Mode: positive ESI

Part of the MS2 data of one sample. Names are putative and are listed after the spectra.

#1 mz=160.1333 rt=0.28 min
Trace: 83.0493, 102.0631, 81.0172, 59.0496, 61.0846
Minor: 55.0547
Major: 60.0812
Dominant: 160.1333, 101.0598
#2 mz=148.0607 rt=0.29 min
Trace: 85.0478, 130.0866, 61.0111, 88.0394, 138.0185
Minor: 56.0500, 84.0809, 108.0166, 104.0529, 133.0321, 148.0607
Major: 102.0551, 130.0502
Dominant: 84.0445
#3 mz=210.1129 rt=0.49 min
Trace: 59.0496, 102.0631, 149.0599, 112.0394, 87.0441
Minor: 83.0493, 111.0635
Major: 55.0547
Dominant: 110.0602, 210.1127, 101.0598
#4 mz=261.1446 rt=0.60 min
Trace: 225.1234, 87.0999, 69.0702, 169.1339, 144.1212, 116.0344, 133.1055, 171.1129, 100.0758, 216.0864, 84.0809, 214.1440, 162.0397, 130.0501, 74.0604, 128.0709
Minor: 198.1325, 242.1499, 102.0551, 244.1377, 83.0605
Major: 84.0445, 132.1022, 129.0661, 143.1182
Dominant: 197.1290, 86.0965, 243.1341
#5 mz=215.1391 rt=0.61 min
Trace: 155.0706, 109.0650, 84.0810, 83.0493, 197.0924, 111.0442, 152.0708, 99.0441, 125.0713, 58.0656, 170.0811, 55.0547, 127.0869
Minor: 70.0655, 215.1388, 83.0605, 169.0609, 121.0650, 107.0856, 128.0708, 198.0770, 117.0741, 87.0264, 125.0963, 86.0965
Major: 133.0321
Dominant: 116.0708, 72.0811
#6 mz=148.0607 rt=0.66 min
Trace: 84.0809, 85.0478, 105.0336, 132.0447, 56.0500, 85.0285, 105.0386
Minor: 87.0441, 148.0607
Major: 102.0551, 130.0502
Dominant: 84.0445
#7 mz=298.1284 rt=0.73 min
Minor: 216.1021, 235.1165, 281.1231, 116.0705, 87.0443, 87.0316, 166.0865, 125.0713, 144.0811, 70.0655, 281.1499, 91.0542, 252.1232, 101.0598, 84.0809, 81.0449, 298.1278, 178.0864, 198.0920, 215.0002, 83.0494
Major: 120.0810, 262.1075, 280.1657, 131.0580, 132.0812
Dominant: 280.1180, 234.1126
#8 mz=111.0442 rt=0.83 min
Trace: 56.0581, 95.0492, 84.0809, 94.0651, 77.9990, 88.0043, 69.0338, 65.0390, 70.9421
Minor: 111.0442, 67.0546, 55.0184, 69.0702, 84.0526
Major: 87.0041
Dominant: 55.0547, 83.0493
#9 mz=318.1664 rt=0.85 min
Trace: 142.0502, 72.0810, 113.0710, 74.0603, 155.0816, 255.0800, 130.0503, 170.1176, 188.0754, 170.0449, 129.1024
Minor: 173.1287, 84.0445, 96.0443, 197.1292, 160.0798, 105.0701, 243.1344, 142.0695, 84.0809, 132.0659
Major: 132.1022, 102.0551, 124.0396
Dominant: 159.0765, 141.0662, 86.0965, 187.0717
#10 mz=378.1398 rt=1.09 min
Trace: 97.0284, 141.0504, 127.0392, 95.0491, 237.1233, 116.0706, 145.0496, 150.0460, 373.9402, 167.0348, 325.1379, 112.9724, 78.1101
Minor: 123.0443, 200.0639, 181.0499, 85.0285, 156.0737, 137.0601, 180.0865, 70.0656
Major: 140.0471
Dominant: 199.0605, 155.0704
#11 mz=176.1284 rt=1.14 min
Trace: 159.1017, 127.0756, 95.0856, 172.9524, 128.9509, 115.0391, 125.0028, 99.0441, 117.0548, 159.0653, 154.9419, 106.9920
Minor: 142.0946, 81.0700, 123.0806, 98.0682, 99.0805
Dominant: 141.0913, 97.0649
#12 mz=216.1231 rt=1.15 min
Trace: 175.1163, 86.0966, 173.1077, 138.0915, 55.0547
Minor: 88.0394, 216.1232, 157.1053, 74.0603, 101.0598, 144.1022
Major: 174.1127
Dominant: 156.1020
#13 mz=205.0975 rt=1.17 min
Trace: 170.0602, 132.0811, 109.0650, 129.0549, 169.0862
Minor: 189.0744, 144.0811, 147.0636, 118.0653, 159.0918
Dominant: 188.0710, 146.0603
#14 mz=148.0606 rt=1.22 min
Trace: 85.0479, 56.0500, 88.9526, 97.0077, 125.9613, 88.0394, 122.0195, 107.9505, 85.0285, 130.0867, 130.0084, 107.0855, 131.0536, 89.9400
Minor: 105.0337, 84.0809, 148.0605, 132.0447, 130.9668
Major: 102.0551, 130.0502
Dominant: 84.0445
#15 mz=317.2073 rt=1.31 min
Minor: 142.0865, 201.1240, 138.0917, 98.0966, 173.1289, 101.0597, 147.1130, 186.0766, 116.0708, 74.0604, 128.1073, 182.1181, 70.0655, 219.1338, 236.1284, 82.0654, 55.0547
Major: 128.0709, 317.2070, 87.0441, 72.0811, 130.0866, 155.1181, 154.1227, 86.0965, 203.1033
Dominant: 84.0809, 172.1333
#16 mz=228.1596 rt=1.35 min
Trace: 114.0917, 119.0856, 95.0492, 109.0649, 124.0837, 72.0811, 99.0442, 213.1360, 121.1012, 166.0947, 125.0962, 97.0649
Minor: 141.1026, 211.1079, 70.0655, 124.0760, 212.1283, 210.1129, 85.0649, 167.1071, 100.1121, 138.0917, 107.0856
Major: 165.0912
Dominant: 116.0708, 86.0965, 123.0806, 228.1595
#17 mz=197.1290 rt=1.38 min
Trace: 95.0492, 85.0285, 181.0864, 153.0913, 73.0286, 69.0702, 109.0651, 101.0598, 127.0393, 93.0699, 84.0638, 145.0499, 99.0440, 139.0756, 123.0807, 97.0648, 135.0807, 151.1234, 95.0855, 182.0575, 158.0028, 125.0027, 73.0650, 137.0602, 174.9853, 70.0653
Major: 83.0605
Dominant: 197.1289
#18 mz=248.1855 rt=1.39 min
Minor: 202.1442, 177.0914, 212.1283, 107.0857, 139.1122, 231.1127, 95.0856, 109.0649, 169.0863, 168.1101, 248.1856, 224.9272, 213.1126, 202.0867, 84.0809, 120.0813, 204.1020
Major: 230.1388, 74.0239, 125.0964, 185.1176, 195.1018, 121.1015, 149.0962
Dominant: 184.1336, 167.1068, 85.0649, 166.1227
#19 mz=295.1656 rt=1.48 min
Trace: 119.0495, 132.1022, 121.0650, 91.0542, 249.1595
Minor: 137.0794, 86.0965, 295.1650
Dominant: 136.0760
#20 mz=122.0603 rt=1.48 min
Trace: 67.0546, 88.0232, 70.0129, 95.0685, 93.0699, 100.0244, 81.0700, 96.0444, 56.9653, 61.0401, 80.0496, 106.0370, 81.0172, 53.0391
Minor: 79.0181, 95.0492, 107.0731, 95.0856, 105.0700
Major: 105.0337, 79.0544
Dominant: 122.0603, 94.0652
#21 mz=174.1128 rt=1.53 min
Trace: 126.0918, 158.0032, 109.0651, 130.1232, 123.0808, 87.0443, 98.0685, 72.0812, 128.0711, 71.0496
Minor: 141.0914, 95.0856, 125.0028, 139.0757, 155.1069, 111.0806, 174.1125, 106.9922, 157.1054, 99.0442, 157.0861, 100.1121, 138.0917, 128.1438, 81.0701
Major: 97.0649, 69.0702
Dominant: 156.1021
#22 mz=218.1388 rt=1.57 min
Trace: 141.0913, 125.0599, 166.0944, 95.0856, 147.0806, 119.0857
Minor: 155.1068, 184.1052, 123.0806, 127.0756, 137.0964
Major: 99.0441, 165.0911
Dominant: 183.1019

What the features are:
1 (160.1333): The ion is C8H18NO2+. Confidence 1.00.
Fragment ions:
160.1333: precursor
101.0598: C5H9O2+ (loss of C3H9N)
83.0493: C5H7O+ (loss of C3H11NO)
60.0812: C3H10N+
55.0547: C4H7+
2 (148.0607): C5H9NO4, seen as [M+H]+. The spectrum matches glutamic acid, NC(CCC(=O)O)C(=O)O (MSI level 2). Class: Organic acids and derivatives > Carboxylic acids and derivatives.
Fragment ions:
148.0607: precursor
130.0502: C5H8NO3+ (loss of H2O)
102.0551: C4H8NO2+ (loss of CH2O2)
84.0445: C4H6NO+ (loss of CH2O2 + H2O)
56.0500: C3H6N+ (loss of C2H4O4)
3 (210.1129): The ion is C11H16NO3+.
Fragment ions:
210.1127: precursor
110.0602: C6H8NO+
101.0598: C5H9O2+
83.0493: C5H7O+
59.0496: C3H7O+
55.0547: C4H7+
Structure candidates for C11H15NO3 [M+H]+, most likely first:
5-(4-methyl-2-oxo-1-pyridinyl)pentanoic acid, Cc1ccn(CCCCC(=O)O)c(=O)c1, p=0.06
5-(3-methyl-2-oxo-1-pyridinyl)pentanoic acid, Cc1cccn(CCCCC(=O)O)c1=O, p=0.04
something else, p=0.90
4 (261.1446): C11H21N2O5+; most likely C11H20N2O5 as [M+H]+. No structure assigned. Class: Carboxylic acids and derivatives.
Fragment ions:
243.1341: C11H19N2O4+ (loss of H2O)
225.1234: C11H17N2O3+ (loss of 2 H2O)
197.1290: C10H17N2O2+ (loss of CH2O2 + H2O)
143.1182: C7H15N2O+
132.1022: C6H14NO2+
129.0661: C5H9N2O2+
102.0551: C4H8NO2+
86.0965: C5H12N+
84.0445: C4H6NO+
83.0605: C4H7N2+
Structure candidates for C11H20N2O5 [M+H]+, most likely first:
glutamylisoleucine, CCC(C)C(NC(=O)C(N)CCC(=O)O)C(=O)O, p=0.43
Glu-Leu, CC(C)CC(NC(=O)C(N)CCC(=O)O)C(=O)O, p=0.03
gamma-Glu-Ile, CCC(C)C(NC(=O)CCC(N)C(=O)O)C(=O)O, p=0.03
something else, p=0.51
5 (215.1391): The ion is C10H19N2O3+. Class: Carboxylic acids and derivatives. Possibly formed in the source.
Fragment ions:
215.1388: precursor
155.0706: C8H11O3+ (loss of C2H8N2)
128.0708: C6H10NO2+ (loss of C4H9NO)
125.0963: C8H13O+ (loss of C2H6N2O2)
121.0650: C8H9O+ (loss of C2H10N2O2)
116.0708: C5H10NO2+ (loss of C5H9NO)
111.0442: C6H7O2+
109.0650: C7H9O+
107.0856: C8H11+
86.0965: C5H12N+
84.0810: C5H10N+
83.0605: C4H7N2+
83.0493: C5H7O+
72.0811: C4H10N+
70.0655: C4H8N+
6 (148.0607): Neutral formula C5H9NO4 ([M+H]+); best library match glutamic acid, SMILES OC(=O)C(N)CCC(=O)O. Belongs to Organic acids and derivatives > Carboxylic acids and derivatives.
Fragment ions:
148.0607: precursor
130.0502: C5H8NO3+ (loss of H2O)
102.0551: C4H8NO2+ (loss of CH2O2)
85.0285: C4H5O2+ (loss of CH5NO2)
84.0445: C4H6NO+ (loss of CH2O2 + H2O)
56.0500: C3H6N+ (loss of C2H4O4)
7 (298.1284): C14H20NO6+; most likely C14H19NO6 as [M+H]+. No structure assigned. Class: Carboxylic acids and derivatives. Confidence 0.93.
Fragment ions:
298.1278: precursor
280.1180: C14H18NO5+ (loss of H2O)
262.1075: C14H16NO4+ (loss of 2 H2O)
252.1232: C13H18NO4+ (loss of CH2O2)
234.1126: C13H16NO3+ (loss of CH2O2 + H2O)
216.1021: C13H14NO2+ (loss of CH6O4)
198.0920: C13H12NO+
178.0864: C10H12NO2+
166.0865: C9H12NO2+
144.0811: C10H10N+
132.0812: C9H10N+
120.0810: C8H10N+
116.0705: C5H10NO2+
101.0598: C5H9O2+
91.0542: C7H7+
87.0443: C4H7O2+
84.0809: C5H10N+
83.0494: C5H7O+
70.0655: C4H8N+
Structure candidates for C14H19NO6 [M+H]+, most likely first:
O=C(O)C(Cc1ccccc1)NCC1(O)OCC(O)C1O, p=0.24
O=C(O)C(Cc1ccccc1)NCC(=O)C(O)C(O)CO, p=0.19
something else, p=0.57
8 (111.0442): The ion is C6H7O2+. Possibly formed in the source.
Fragment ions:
111.0442: precursor
83.0493: C5H7O+ (loss of CO)
67.0546: C5H7+ (loss of CO2)
55.0547: C4H7+ (loss of C2O2)
55.0184: C3H3O+ (loss of C3H4O)
9 (318.1664): C13H24N3O6+; most likely C13H23N3O6 as [M+H]+. No structure assigned.
Fragment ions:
243.1344: C11H19N2O4+ (loss of C2H5NO2)
197.1292: C10H17N2O2+
187.0717: C7H11N2O4+
173.1287: C8H17N2O2+
159.0765: C6H11N2O3+
155.0816: C7H11N2O2+
142.0502: C6H8NO3+
141.0662: C6H9N2O2+
132.1022: C6H14NO2+
132.0659: C5H10NO3+
124.0396: C6H6NO2+
113.0710: C5H9N2O+
105.0701: C8H9+
102.0551: C4H8NO2+
96.0443: C5H6NO+
86.0965: C5H12N+
84.0809: C5H10N+
84.0445: C4H6NO+
74.0603: C3H8NO+
72.0810: C4H10N+
10 (378.1398): The ion is C15H24NO10+. Class: Tannins.
Fragment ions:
199.0605: C9H11O5+
181.0499: C9H9O4+
180.0865: C6H14NO5+
155.0704: C8H11O3+
140.0471: C7H8O3+•
137.0601: C8H9O2+
127.0392: C6H7O3+
123.0443: C7H7O2+
97.0284: C5H5O2+
85.0285: C4H5O2+
11 (176.1284): C8H18NO3+; most likely C8H14O3 as [M+NH4]+. No structure assigned.
Fragment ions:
159.1017: C8H15O3+ (loss of NH3)
141.0913: C8H13O2+ (loss of H2O + NH3)
127.0756: C7H11O2+ (loss of CH7NO)
123.0806: C8H11O+ (loss of 2 H2O + NH3)
99.0805: C6H11O+ (loss of C2H7NO2)
97.0649: C6H9O+ (loss of C2H9NO2)
95.0856: C7H11+ (loss of CH7NO3)
81.0700: C6H9+ (loss of C2H9NO3)
Structure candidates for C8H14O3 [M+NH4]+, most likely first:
5-ethyl-5-[(1R)-1-hydroxyethyl]oxolan-2-one, CCC1(C(C)O)CCC(=O)O1, p=0.05
4-ethyl-5-oxohexanoic acid, CCC(CCC(=O)O)C(C)=O, p=0.05
6-(1-hydroxyethyl)-5-methyloxan-2-one, CC(O)C1OC(=O)CCC1C, p=0.04
something else, p=0.86
12 (216.1231): The ion is C10H18NO4+. Possibly formed in the source.
Fragment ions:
216.1232: precursor
174.1127: C8H16NO3+ (loss of C2H2O)
156.1020: C8H14NO2+ (loss of C2H4O2)
144.1022: C7H14NO2+ (loss of C3H4O2)
101.0598: C5H9O2+
88.0394: C3H6NO2+
74.0603: C3H8NO+
13 (205.0975): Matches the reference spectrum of Tryptophan. Formula C11H12N2O2, ion [M+H]+, structure NC(Cc1c[nH]c2ccccc12)C(=O)O. Alternative with the same formula: O=C(O)CNCc1c[nH]c2ccccc12. Belongs to Indoles and derivatives.
Fragment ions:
188.0710: C11H10NO2+ (loss of NH3)
170.0602: C11H8NO+ (loss of H2O + NH3)
159.0918: C10H11N2+ (loss of CH2O2)
146.0603: C9H8NO+ (loss of C2H5NO)
144.0811: C10H10N+ (loss of CH3NO2)
132.0811: C9H10N+ (loss of C2H3NO2)
118.0653: C8H8N+ (loss of C3H5NO2)
14 (148.0606): Best structure, with high confidence: glutamic acid, NC(CCC(=O)O)C(=O)O (C5H9NO4, [M+H]+). Class: Carboxylic acids and derivatives.
Fragment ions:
148.0605: precursor
130.0502: C5H8NO3+ (loss of H2O)
102.0551: C4H8NO2+ (loss of CH2O2)
84.0445: C4H6NO+ (loss of CH2O2 + H2O)
Structure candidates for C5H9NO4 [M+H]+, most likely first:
glutamic acid, NC(CCC(=O)O)C(=O)O, p=0.91
something else, p=0.09
15 (317.2073): C15H29N2O5+; most likely C15H28N2O5 as [M+H]+. No structure assigned. Class: Carboxylic acids and derivatives.
Fragment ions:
317.2070: precursor
236.1284: C13H18NO3+ (loss of C2H11NO2)
219.1338: C9H19N2O4+ (loss of C6H10O)
203.1033: C8H15N2O4+
201.1240: C9H17N2O3+
186.0766: C8H12NO4+
182.1181: C10H16NO2+
173.1289: C8H17N2O2+
172.1333: C9H18NO2+
155.1181: C8H15N2O+
154.1227: C9H16NO+
147.1130: C6H15N2O2+
142.0865: C7H12NO2+
138.0917: C8H12NO+
130.0866: C6H12NO2+
128.1073: C7H14NO+
128.0709: C6H10NO2+
116.0708: C5H10NO2+
101.0597: C5H9O2+
98.0966: C6H12N+
87.0441: C4H7O2+
86.0965: C5H12N+
84.0809: C5H10N+
82.0654: C5H8N+
74.0604: C3H8NO+
72.0811: C4H10N+
70.0655: C4H8N+
55.0547: C4H7+
16 (228.1596): The ion is C12H22NO3+.
Fragment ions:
228.1595: precursor
212.1283: C11H18NO3+ (loss of CH4)
167.1071: C10H15O2+ (loss of C2H7NO)
165.0912: C10H13O2+ (loss of C2H9NO)
123.0806: C8H11O+
119.0856: C9H11+
109.0649: C7H9O+
107.0856: C8H11+
95.0492: C6H7O+
85.0649: C5H9O+
17 (197.1290): Best ion formula, uncertain: C10H17N2O2+.
Fragment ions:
197.1289: precursor
153.0913: C9H13O2+ (loss of CH4N2)
109.0651: C7H9O+ (loss of C3H8N2O)
101.0598: C5H9O2+ (loss of C5H8N2)
95.0492: C6H7O+
93.0699: C7H9+
85.0285: C4H5O2+
83.0605: C4H7N2+
73.0286: C3H5O2+
69.0702: C5H9+
18 (248.1855): The ion is C12H26NO4+.
Fragment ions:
248.1856: precursor
202.1442: C10H20NO3+ (loss of C2H6O)
185.1176: C10H17O3+ (loss of C2H9NO)
184.1336: C10H18NO2+ (loss of C2H8O2)
167.1068: C10H15O2+ (loss of C2H11NO2)
166.1227: C10H16NO+ (loss of C2H10O3)
149.0962: C10H13O+ (loss of C2H13NO3)
139.1122: C9H15O+
125.0964: C8H13O+
121.1015: C9H13+
120.0813: C8H10N+
109.0649: C7H9O+
107.0857: C8H11+
95.0856: C7H11+
85.0649: C5H9O+
84.0809: C5H10N+
74.0239: C2H4NO2+
19 (295.1656): H-Tyr-Leu-OH, CC(C)CC(NC(=O)C(N)Cc1ccc(O)cc1)C(=O)O or a close isomer (C15H22N2O4, [M+H]+). Class: Carboxylic acids and derivatives. Confidence 0.93.
Fragment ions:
295.1650: precursor
136.0760: C8H10NO+
119.0495: C8H7O+
86.0965: C5H12N+
Structure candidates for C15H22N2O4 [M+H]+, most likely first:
H-Tyr-Leu-OH, CC(C)CC(NC(=O)C(N)Cc1ccc(O)cc1)C(=O)O, p=0.34
H-Tyr-Ile-OH, CCC(C)C(NC(=O)C(N)Cc1ccc(O)cc1)C(=O)O, p=0.09
something else, p=0.57
20 (122.0603): The ion is C7H8NO+.
Fragment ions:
122.0603: precursor
105.0337: C7H5O+ (loss of NH3)
95.0492: C6H7O+ (loss of HCN)
94.0652: C6H8N+ (loss of CO)
79.0544: C6H7+ (loss of HNCO)
79.0181: C5H3O+ (loss of C2H5N)
67.0546: C5H7+ (loss of C2HNO)
Structure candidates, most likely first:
Benzamide, NC(=O)c1ccccc1 as [M+H]+, p=0.15
Gabaculine, NC1C=CC=C(C(=O)O)C1 as [M+H-H2O]+, p=0.07
NC=C1C=CC=CC1=O as [M+H]+, p=0.03
6-aminocyclohexa-1,3-diene-1-carboxylic acid, NC1CC=CC=C1C(=O)O as [M+H-H2O]+, p=0.03
something else, p=0.72
21 (174.1128): The ion is C8H16NO3+. Confidence 0.94.
Fragment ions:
174.1125: precursor
157.0861: C8H13O3+ (loss of NH3)
156.1021: C8H14NO2+ (loss of H2O)
139.0757: C8H11O2+ (loss of H2O + NH3)
138.0917: C8H12NO+ (loss of 2 H2O)
130.1232: C7H16NO+ (loss of CO2)
126.0918: C7H12NO+ (loss of CH4O2)
111.0806: C7H11O+ (loss of CH5NO2)
109.0651: C7H9O+ (loss of CH7NO2)
100.1121: C6H14N+ (loss of C2H2O3)
99.0442: C5H7O2+ (loss of C3H9NO)
97.0649: C6H9O+ (loss of C2H7NO2)
95.0856: C7H11+ (loss of CH5NO3)
81.0701: C6H9+ (loss of C2H7NO3)
69.0702: C5H9+
22 (218.1388): C10H20NO4+; most likely C10H16O4 as [M+NH4]+. No structure assigned. Confidence 0.99.
Fragment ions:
183.1019: C10H15O3+ (loss of H2O + NH3)
165.0911: C10H13O2+ (loss of 2 H2O + NH3)
155.1068: C9H15O2+ (loss of CH5NO2)
141.0913: C8H13O2+ (loss of C2H7NO2)
137.0964: C9H13O+ (loss of CH7NO3)
127.0756: C7H11O2+ (loss of C3H9NO2)
123.0806: C8H11O+ (loss of C2H9NO3)
99.0441: C5H7O2+
Structure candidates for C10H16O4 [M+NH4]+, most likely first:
6,9-dioxo-decanoic acid, CC(=O)CCC(=O)CCCCC(=O)O, p=0.18
something else, p=0.82
